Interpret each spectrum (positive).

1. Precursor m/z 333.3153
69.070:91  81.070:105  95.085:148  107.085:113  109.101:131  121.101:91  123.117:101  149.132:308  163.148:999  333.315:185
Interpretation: The ion is C23H41O+. Likely class: Prenol lipids. Estimated probability 0.99. RT 7.9 min.
Assigned peaks: m/z 69.070 C5H9+; m/z 81.070 C6H9+; m/z 95.085 C7H11+; m/z 107.085 C8H11+; m/z 109.101 C8H13+; m/z 123.117 C9H15+; m/z 149.132 C11H17+; m/z 163.148 C12H19+; m/z 333.315 precursor

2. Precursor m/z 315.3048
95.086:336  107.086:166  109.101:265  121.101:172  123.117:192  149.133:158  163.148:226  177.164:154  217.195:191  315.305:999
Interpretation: The ion is C23H39+. Estimated probability 0.99. RT 8.0 min.
Assigned peaks: m/z 95.086 C7H11+; m/z 107.086 C8H11+; m/z 109.101 C8H13+; m/z 123.117 C9H15+; m/z 149.133 C11H17+; m/z 163.148 C12H19+; m/z 177.164 C13H21+; m/z 217.195 C16H25+ loss of C7H14; m/z 315.305 precursor

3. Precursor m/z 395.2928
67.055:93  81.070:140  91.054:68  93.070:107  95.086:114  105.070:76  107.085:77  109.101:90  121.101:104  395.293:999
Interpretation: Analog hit: enoxolone | CC1(C(=O)O)CCC2(C)CCC3(C)C(=CC(=O)C4C5(C)CCC(O)C(C)(C)C5CCC43C)C2C1 | [M+H-H2O]+ | delta -58.0419 | -C3H6O. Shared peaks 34, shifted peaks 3. That gives C27H39O2+. The formula is firmer than the structure. RT 8.0 min.
Assigned peaks: m/z 67.055 C5H7+; m/z 81.070 C6H9+; m/z 91.054 C7H7+; m/z 93.070 C7H9+; m/z 95.086 C7H11+; m/z 105.070 C8H9+; m/z 107.085 C8H11+; m/z 109.101 C8H13+; m/z 395.293 precursor

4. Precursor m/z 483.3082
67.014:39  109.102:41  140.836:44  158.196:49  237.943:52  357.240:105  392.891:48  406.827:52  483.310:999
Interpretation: Not annotated. RT 8.0 min.

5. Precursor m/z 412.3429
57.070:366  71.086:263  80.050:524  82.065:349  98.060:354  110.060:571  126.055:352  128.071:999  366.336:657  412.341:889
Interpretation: The ion is best explained as C24H46NO4+. RT 8.0 min.
Assigned peaks: m/z 57.070 C4H9+; m/z 71.086 C5H11+; m/z 80.050 C5H6N+; m/z 82.065 C5H8N+; m/z 98.060 C5H8NO+; m/z 110.060 C6H8NO+; m/z 126.055 C6H8NO2+; m/z 128.071 C6H10NO2+; m/z 366.336 C23H44NO2+ loss of CH2O2; m/z 412.341 precursor

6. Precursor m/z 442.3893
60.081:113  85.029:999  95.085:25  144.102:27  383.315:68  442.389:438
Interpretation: Lipid: CAR 19:0 (C26H51NO4, [M+H]+). The spectrum gives chain length, not branching or attachment site. RT 8.1 min.
Assigned peaks: m/z 60.081 C3H10N+; m/z 85.029 C4H5O2+; m/z 383.315 C23H43O4+ loss of C3H9N; m/z 442.389 precursor

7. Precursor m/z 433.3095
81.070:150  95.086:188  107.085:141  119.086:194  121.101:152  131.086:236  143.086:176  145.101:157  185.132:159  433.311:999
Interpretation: The ion is C30H41O2+. Estimated probability 0.99. RT 8.1 min.
Assigned peaks: m/z 81.070 C6H9+; m/z 95.086 C7H11+; m/z 107.085 C8H11+; m/z 119.086 C9H11+; m/z 131.086 C10H11+; m/z 143.086 C11H11+; m/z 145.101 C11H13+; m/z 185.132 C14H17+; m/z 433.311 precursor

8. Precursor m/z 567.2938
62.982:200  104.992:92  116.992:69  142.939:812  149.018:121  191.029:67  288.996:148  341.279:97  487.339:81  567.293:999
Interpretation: Unassigned. RT 8.2 min.

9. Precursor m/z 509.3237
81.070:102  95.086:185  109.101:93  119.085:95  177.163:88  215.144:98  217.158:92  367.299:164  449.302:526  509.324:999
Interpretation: Ion C30H46NaO5+, likely [M+Na]+ of C30H46O5; structure open. Estimated probability 0.95. RT 8.2 min.
Assigned peaks: m/z 81.070 C6H9+; m/z 95.086 C7H11+; m/z 109.101 C8H13+; m/z 119.085 C9H11+; m/z 177.163 C13H21+; m/z 217.158 C15H21O+; m/z 367.299 C26H39O+; m/z 449.302 C28H42NaO3+ loss of C2H4O2; m/z 509.324 precursor

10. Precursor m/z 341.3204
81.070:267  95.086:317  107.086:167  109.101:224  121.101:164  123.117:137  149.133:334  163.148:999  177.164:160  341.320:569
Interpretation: The ion is C25H41+. Estimated probability 1.00. RT 8.3 min.
Assigned peaks: m/z 81.070 C6H9+; m/z 95.086 C7H11+; m/z 107.086 C8H11+; m/z 109.101 C8H13+; m/z 123.117 C9H15+; m/z 149.133 C11H17+; m/z 163.148 C12H19+; m/z 177.164 C13H21+; m/z 341.320 precursor

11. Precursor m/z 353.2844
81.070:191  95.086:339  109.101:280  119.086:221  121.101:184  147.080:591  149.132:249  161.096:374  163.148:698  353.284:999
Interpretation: The ion is C25H37O+. Estimated probability 0.92. RT 8.5 min.
Assigned peaks: m/z 81.070 C6H9+; m/z 95.086 C7H11+; m/z 109.101 C8H13+; m/z 119.086 C9H11+; m/z 147.080 C10H11O+; m/z 149.132 C11H17+; m/z 161.096 C11H13O+; m/z 163.148 C12H19+; m/z 353.284 precursor

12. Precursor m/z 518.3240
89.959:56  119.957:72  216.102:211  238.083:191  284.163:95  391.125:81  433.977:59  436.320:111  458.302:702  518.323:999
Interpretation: Ion C31H45NNaO4+, likely [M+Na]+ of C31H45NO4; structure open. Estimated probability 0.94. RT 8.5 min.
Assigned peaks: m/z 216.102 C13H14NO2+; m/z 238.083 C13H13NNaO2+; m/z 284.163 C16H23NNaO2+; m/z 458.302 C29H41NNaO2+ loss of C2H4O2; m/z 518.323 precursor

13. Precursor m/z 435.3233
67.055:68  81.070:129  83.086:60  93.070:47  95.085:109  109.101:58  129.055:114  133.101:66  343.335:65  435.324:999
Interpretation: The ion is C28H44NaO2+. Another ion of the same compound would help confirm this. Estimated probability 0.93. RT 8.6 min.
Assigned peaks: m/z 67.055 C5H7+; m/z 81.070 C6H9+; m/z 83.086 C6H11+; m/z 93.070 C7H9+; m/z 95.085 C7H11+; m/z 109.101 C8H13+; m/z 133.101 C10H13+; m/z 343.335 C25H43+ loss of C3HNaO2; m/z 435.324 precursor

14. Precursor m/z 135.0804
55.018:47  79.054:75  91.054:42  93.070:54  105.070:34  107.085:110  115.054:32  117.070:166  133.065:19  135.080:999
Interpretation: Level 3: related to the [M+H]+ ion of cinnamaldehyde, O=CC=Cc1ccccc1, with +H2 (+2.0157 Da). 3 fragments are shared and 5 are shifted. Likely C9H10O, observed as [M+H]+. Most simply two more hydrogens (a reduced form), position undetermined. The link is tentative. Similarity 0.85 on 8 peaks. RT 8.6 min.
Assigned peaks: m/z 55.018 C3H3O+ loss of C6H8; m/z 79.054 C6H7+ loss of C3H4O; m/z 91.054 C7H7+ loss of C2H4O; m/z 93.070 C7H9+ loss of C2H2O; m/z 105.070 C8H9+ loss of CH2O; m/z 107.085 C8H11+ loss of CO; m/z 117.070 C9H9+ loss of H2O; m/z 135.080 precursor

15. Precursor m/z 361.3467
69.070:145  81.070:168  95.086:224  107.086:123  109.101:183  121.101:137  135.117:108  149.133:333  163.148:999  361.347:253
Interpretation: The ion is C25H45O+. Estimated probability 0.99. RT 8.6 min.
Assigned peaks: m/z 69.070 C5H9+; m/z 81.070 C6H9+; m/z 95.086 C7H11+; m/z 107.086 C8H11+; m/z 109.101 C8H13+; m/z 149.133 C11H17+; m/z 163.148 C12H19+; m/z 361.347 precursor

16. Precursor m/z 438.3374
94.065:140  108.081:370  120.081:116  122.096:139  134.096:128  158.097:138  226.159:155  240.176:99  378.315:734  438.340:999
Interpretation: No annotation. RT 8.7 min.

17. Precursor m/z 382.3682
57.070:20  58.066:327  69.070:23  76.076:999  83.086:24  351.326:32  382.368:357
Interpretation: The ion is C24H48NO2+. Estimated probability 0.99. RT 8.9 min.
Assigned peaks: m/z 58.066 C3H8N+; m/z 76.076 C3H10NO+; m/z 382.368 precursor

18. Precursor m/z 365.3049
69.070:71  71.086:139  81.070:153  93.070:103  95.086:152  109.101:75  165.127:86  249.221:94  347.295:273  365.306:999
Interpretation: The ion is C23H41O3+. Estimated probability 0.99. RT 8.9 min.
Assigned peaks: m/z 69.070 C5H9+; m/z 71.086 C5H11+; m/z 81.070 C6H9+; m/z 93.070 C7H9+; m/z 95.086 C7H11+; m/z 109.101 C8H13+; m/z 165.127 C11H17O+; m/z 249.221 C17H29O+; m/z 347.295 C23H39O2+ loss of H2O; m/z 365.306 precursor

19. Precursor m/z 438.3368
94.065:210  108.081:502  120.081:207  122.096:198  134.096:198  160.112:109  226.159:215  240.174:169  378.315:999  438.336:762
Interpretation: The ion is C29H44NO2+. Estimated probability 0.99. RT 9.1 min.
Assigned peaks: m/z 94.065 C6H8N+; m/z 108.081 C7H10N+; m/z 120.081 C8H10N+; m/z 122.096 C8H12N+; m/z 134.096 C9H12N+; m/z 160.112 C11H14N+; m/z 226.159 C16H20N+; m/z 240.174 C17H22N+; m/z 378.315 C27H40N+ loss of C2H4O2; m/z 438.336 precursor

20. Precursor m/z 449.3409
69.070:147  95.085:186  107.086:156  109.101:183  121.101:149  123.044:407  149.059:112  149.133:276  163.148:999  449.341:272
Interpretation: Ion formula probably C31H45O2+. Estimated probability 0.89. RT 9.4 min.
Assigned peaks: m/z 69.070 C5H9+; m/z 95.085 C7H11+; m/z 107.086 C8H11+; m/z 109.101 C8H13+; m/z 123.044 C7H7O2+; m/z 149.059 C9H9O2+; m/z 149.133 C11H17+; m/z 163.148 C12H19+; m/z 449.341 precursor

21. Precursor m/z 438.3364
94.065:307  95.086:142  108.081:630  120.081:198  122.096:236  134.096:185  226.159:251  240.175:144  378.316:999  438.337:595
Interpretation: The ion is C29H44NO2+. Estimated probability 0.99. RT 9.5 min.
Assigned peaks: m/z 94.065 C6H8N+; m/z 95.086 C7H11+; m/z 108.081 C7H10N+; m/z 120.081 C8H10N+; m/z 122.096 C8H12N+; m/z 134.096 C9H12N+; m/z 226.159 C16H20N+; m/z 240.175 C17H22N+; m/z 378.316 C27H40N+ loss of C2H4O2; m/z 438.337 precursor

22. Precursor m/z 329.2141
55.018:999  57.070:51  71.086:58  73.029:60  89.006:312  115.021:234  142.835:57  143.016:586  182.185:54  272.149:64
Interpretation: Formula only (level 4): ion C18H33O3S+; adduct uncertain. RT 10.5 min.
Assigned peaks: m/z 55.018 C3H3O+; m/z 57.070 C4H9+; m/z 71.086 C5H11+; m/z 73.029 C3H5O2+; m/z 89.006 C3H5OS+; m/z 115.021 C5H7OS+; m/z 143.016 C6H7O2S+

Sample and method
Source given for the study: environmental samples
Mass spectrometer: Q Exactive
Method: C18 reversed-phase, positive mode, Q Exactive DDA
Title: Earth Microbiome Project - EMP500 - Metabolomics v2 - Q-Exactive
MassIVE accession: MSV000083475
